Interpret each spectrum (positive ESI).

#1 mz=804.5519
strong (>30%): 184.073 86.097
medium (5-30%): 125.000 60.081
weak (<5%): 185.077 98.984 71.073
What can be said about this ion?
phosphatidylcholine; PC 38:7; C46H78NO8P; [M+H]+. Elutes at 3.6 min.
Fragment ions: 184.073 = C5H15NO4P+; 125.000 = C2H6O4P+; 86.097 = C5H12N+; 60.081 = C3H10N+

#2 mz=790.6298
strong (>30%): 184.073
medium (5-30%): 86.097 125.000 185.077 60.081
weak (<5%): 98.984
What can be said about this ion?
phosphatidylcholine; PC 36:0; C44H88NO8P; [M+H]+. Only the total of carbons and double bonds is known. Elutes at 3.6 min.
Fragment ions: 184.073 = C5H15NO4P+; 125.000 = C2H6O4P+; 86.097 = C5H12N+; 60.081 = C3H10N+

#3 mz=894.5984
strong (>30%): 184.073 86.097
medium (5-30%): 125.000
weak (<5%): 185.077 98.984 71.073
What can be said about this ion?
Precursor ion composition C53H85NO8P+; no structure assigned. Elutes at 3.6 min.
Fragment ions: 184.073 = C5H15NO4P+; 125.000 = C2H6O4P+; 86.097 = C5H12N+

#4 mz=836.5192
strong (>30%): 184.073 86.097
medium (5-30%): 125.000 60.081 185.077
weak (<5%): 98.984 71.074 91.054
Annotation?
The ion is C44H80KNO9P+. Likely class: Glycerophospholipids. This ion alone may not settle the call. (p = 0.91). Elutes at 3.6 min.
Fragment ions: 86.097 = C5H12N+; 60.081 = C3H10N+

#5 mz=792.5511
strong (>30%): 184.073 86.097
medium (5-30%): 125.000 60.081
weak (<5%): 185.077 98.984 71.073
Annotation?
The ion is C45H79NO8P+. (p = 0.99). Elutes at 3.7 min.
Fragment ions: 184.073 = C5H15NO4P+; 125.000 = C2H6O4P+; 86.097 = C5H12N+; 60.081 = C3H10N+

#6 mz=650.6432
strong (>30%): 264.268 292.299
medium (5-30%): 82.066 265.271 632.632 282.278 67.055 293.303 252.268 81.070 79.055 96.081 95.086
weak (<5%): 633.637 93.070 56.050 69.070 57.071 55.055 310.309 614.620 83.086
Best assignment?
Lipid: Cer 42:1;O2 (C42H83NO3, [M+H]+). Elutes at 3.7 min.
Fragment ions: 632.632 = C42H82NO2+ (loss of H2O); 292.299 = C20H38N+; 264.268 = C18H34N+; 252.268 = C17H34N+; 96.081 = C6H10N+; 95.086 = C7H11+; 93.070 = C7H9+; 82.066 = C5H8N+; 81.070 = C6H9+; 79.055 = C6H7+; 69.070 = C5H9+; 67.055 = C5H7+; 57.071 = C4H9+; 56.050 = C3H6N+

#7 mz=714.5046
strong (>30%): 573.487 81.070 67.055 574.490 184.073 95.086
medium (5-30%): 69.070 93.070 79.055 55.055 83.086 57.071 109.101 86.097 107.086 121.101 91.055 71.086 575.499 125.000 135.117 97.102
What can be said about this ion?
The ion is C39H73NO8P+. (p = 1.00). Elutes at 3.7 min.
Fragment ions: 573.487 = C37H65O4+; 184.073 = C5H15NO4P+; 135.117 = C10H15+; 125.000 = C2H6O4P+; 121.101 = C9H13+; 109.101 = C8H13+; 107.086 = C8H11+; 97.102 = C7H13+; 95.086 = C7H11+; 93.070 = C7H9+; 91.055 = C7H7+; 86.097 = C5H12N+; 83.086 = C6H11+; 81.070 = C6H9+; 79.055 = C6H7+; 71.086 = C5H11+; 69.070 = C5H9+; 67.055 = C5H7+; 57.071 = C4H9+; 55.055 = C4H7+

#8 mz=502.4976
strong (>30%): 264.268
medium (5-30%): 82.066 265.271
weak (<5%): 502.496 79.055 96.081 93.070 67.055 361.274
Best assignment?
[M+H-2H2O]+ of Cer 34:1;O2, C34H67NO3. (p = 0.92). Elutes at 3.7 min.
Fragment ions: 502.496 = precursor; 264.268 = C18H34N+; 82.066 = C5H8N+; 79.055 = C6H7+

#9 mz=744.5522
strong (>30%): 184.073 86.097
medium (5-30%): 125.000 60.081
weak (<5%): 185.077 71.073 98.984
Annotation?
The ion is C41H79NO8P+. (p = 0.99). Elutes at 3.8 min.
Fragment ions: 184.073 = C5H15NO4P+; 125.000 = C2H6O4P+; 86.097 = C5H12N+; 60.081 = C3H10N+

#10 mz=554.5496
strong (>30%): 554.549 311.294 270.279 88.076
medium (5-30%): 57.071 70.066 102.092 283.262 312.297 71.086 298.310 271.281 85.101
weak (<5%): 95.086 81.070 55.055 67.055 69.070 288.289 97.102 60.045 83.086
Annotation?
The ion is C35H72NO3+. (p = 0.99). Elutes at 3.8 min.
Fragment ions: 554.549 = precursor; 311.294 = C20H39O2+; 298.310 = C19H40NO+; 270.279 = C17H36NO+; 95.086 = C7H11+; 85.101 = C6H13+; 81.070 = C6H9+; 71.086 = C5H11+; 69.070 = C5H9+; 67.055 = C5H7+; 57.071 = C4H9+; 55.055 = C4H7+

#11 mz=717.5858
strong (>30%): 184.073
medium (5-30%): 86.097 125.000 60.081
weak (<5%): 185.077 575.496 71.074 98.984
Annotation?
[M+H]+ of SM 35:1;O2, C40H81N2O6P (rule-based lipid annotation). Only the total of carbons and double bonds is known. Elutes at 3.8 min.
Fragment ions: 184.073 = C5H15NO4P+; 125.000 = C2H6O4P+; 86.097 = C5H12N+; 60.081 = C3H10N+

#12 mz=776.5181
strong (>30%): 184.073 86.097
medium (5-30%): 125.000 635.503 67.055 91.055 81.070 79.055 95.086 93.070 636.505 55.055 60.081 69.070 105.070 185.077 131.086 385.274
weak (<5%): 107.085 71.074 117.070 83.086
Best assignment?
The ion is C44H75NO8P+. Likely class: Glycerophospholipids. (p = 0.97). Elutes at 3.8 min.
Fragment ions: 184.073 = C5H15NO4P+; 131.086 = C10H11+; 125.000 = C2H6O4P+; 117.070 = C9H9+; 107.085 = C8H11+; 105.070 = C8H9+; 95.086 = C7H11+; 93.070 = C7H9+; 91.055 = C7H7+; 86.097 = C5H12N+; 83.086 = C6H11+; 81.070 = C6H9+; 79.055 = C6H7+; 69.070 = C5H9+; 67.055 = C5H7+; 60.081 = C3H10N+; 55.055 = C4H7+

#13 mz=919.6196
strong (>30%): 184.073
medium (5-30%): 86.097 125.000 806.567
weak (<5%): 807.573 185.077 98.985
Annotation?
Not annotated. Elutes at 3.8 min.

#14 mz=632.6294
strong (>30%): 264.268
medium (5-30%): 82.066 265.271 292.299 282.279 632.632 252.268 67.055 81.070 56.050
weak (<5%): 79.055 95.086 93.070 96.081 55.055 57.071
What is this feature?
Likely formula C42H83NO3 ([M+H-H2O]+, ion C42H82NO2+). (p = 0.98). Elutes at 3.8 min.
Fragment ions: 632.632 = precursor; 292.299 = C20H38N+; 282.279 = C18H36NO+; 264.268 = C18H34N+; 252.268 = C17H34N+; 96.081 = C6H10N+; 95.086 = C7H11+; 93.070 = C7H9+; 82.066 = C5H8N+; 81.070 = C6H9+; 79.055 = C6H7+; 67.055 = C5H7+; 56.050 = C3H6N+

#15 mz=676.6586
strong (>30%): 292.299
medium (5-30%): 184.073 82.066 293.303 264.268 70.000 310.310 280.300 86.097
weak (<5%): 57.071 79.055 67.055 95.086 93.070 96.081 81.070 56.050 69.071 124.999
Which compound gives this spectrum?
Likely formula C44H85NO3 ([M+H]+, ion C44H86NO3+). (p = 0.93). Elutes at 3.8 min.
Fragment ions: 310.310 = C20H40NO+; 292.299 = C20H38N+; 280.300 = C19H38N+; 264.268 = C18H34N+; 86.097 = C5H12N+; 82.066 = C5H8N+; 79.055 = C6H7+; 67.055 = C5H7+; 57.071 = C4H9+

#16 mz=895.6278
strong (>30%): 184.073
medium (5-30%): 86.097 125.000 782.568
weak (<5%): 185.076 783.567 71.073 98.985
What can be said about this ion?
No confident match or formula. Elutes at 3.9 min.

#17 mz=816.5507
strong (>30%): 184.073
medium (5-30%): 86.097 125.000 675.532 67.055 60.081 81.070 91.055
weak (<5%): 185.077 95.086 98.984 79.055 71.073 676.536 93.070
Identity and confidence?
Formula only (level 4): ion C47H79NO8P+; adduct uncertain. Elutes at 3.9 min.
Fragment ions: 184.073 = C5H15NO4P+; 125.000 = C2H6O4P+; 98.984 = H4O4P+; 95.086 = C7H11+; 91.055 = C7H7+; 86.097 = C5H12N+; 81.070 = C6H9+; 67.055 = C5H7+; 60.081 = C3H10N+

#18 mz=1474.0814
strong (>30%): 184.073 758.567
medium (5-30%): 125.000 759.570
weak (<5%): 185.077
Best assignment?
Unknown. Elutes at 4.0 min.

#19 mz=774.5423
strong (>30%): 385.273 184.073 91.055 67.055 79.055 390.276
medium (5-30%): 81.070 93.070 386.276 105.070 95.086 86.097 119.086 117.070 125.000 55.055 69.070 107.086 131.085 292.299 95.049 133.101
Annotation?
The ion is C45H77NO7P+. (p = 0.94). Elutes at 4.0 min.
Fragment ions: 390.276 = C24H38O4+•; 184.073 = C5H15NO4P+; 133.101 = C10H13+; 131.085 = C10H11+; 125.000 = C2H6O4P+; 119.086 = C9H11+; 117.070 = C9H9+; 107.086 = C8H11+; 105.070 = C8H9+; 95.086 = C7H11+; 95.049 = C6H7O+; 93.070 = C7H9+; 91.055 = C7H7+; 86.097 = C5H12N+; 81.070 = C6H9+; 79.055 = C6H7+; 69.070 = C5H9+; 67.055 = C5H7+; 55.055 = C4H7+

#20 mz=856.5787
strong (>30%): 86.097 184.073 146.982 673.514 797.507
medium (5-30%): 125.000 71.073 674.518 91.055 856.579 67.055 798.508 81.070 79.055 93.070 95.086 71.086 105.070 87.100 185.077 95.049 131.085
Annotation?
Likely formula C48H84NO8P ([M+Na]+, ion C48H84NNaO8P+). Likely class: Glycerophospholipids. (p = 0.90). Elutes at 4.0 min.
Fragment ions: 856.579 = precursor; 797.507 = C45H75NaO8P+ (loss of C3H9N); 146.982 = C2H5NaO4P+; 131.085 = C10H11+; 105.070 = C8H9+; 95.086 = C7H11+; 95.049 = C6H7O+; 93.070 = C7H9+; 91.055 = C7H7+; 86.097 = C5H12N+; 81.070 = C6H9+; 79.055 = C6H7+; 71.086 = C5H11+; 67.055 = C5H7+

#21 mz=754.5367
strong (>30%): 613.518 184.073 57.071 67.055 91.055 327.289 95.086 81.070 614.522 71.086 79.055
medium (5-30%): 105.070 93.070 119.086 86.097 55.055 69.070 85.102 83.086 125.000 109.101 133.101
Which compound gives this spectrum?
The ion is C42H77NO8P+. (p = 1.00). Elutes at 4.0 min.
Fragment ions: 613.518 = C40H69O4+; 327.289 = C20H39O3+; 184.073 = C5H15NO4P+; 133.101 = C10H13+; 125.000 = C2H6O4P+; 119.086 = C9H11+; 109.101 = C8H13+; 105.070 = C8H9+; 95.086 = C7H11+; 93.070 = C7H9+; 91.055 = C7H7+; 86.097 = C5H12N+; 85.102 = C6H13+; 83.086 = C6H11+; 81.070 = C6H9+; 79.055 = C6H7+; 71.086 = C5H11+; 69.070 = C5H9+; 67.055 = C5H7+; 57.071 = C4H9+; 55.055 = C4H7+

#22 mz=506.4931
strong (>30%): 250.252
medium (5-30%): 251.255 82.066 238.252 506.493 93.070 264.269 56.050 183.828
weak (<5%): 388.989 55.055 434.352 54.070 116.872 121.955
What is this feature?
Likely formula C33H65NO3 ([M+H-H2O]+, ion C33H64NO2+). (p = 0.95). Elutes at 4.1 min.
Fragment ions: 506.493 = precursor; 264.269 = C18H34N+; 250.252 = C17H32N+; 93.070 = C7H9+; 82.066 = C5H8N+; 56.050 = C3H6N+; 55.055 = C4H7+

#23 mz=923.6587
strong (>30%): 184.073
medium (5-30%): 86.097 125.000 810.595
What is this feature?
Unassigned. Elutes at 4.1 min.

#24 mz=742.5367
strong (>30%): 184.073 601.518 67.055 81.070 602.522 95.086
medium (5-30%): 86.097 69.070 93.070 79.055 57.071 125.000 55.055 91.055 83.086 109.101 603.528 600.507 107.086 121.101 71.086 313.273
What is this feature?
The ion is C41H77NO8P+. (p = 1.00). Elutes at 4.1 min.
Fragment ions: 601.518 = C39H69O4+; 184.073 = C5H15NO4P+; 125.000 = C2H6O4P+; 121.101 = C9H13+; 109.101 = C8H13+; 107.086 = C8H11+; 95.086 = C7H11+; 93.070 = C7H9+; 91.055 = C7H7+; 86.097 = C5H12N+; 83.086 = C6H11+; 81.070 = C6H9+; 79.055 = C6H7+; 71.086 = C5H11+; 69.070 = C5H9+; 67.055 = C5H7+; 57.071 = C4H9+; 55.055 = C4H7+

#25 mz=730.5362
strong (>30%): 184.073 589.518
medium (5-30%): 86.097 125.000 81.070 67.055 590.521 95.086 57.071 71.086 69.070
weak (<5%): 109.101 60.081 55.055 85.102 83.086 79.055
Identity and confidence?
The ion is C40H77NO8P+. Likely class: Glycerophospholipids. (p = 1.00). Elutes at 4.1 min.
Fragment ions: 589.518 = C38H69O4+; 184.073 = C5H15NO4P+; 125.000 = C2H6O4P+; 109.101 = C8H13+; 95.086 = C7H11+; 86.097 = C5H12N+; 85.102 = C6H13+; 81.070 = C6H9+; 71.086 = C5H11+; 69.070 = C5H9+; 67.055 = C5H7+; 60.081 = C3H10N+; 57.071 = C4H9+; 55.055 = C4H7+

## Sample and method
Species: Mus musculus
MS platform: Q Exactive Plus
Preparation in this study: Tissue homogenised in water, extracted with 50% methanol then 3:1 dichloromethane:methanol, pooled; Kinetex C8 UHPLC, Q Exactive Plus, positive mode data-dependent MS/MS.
Health: acute Chagas disease
Method: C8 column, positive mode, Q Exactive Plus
Time: 17 days after infection
Material: liver
Strain: C3H/HeJ
Treatment: infected, benznidazole
Study: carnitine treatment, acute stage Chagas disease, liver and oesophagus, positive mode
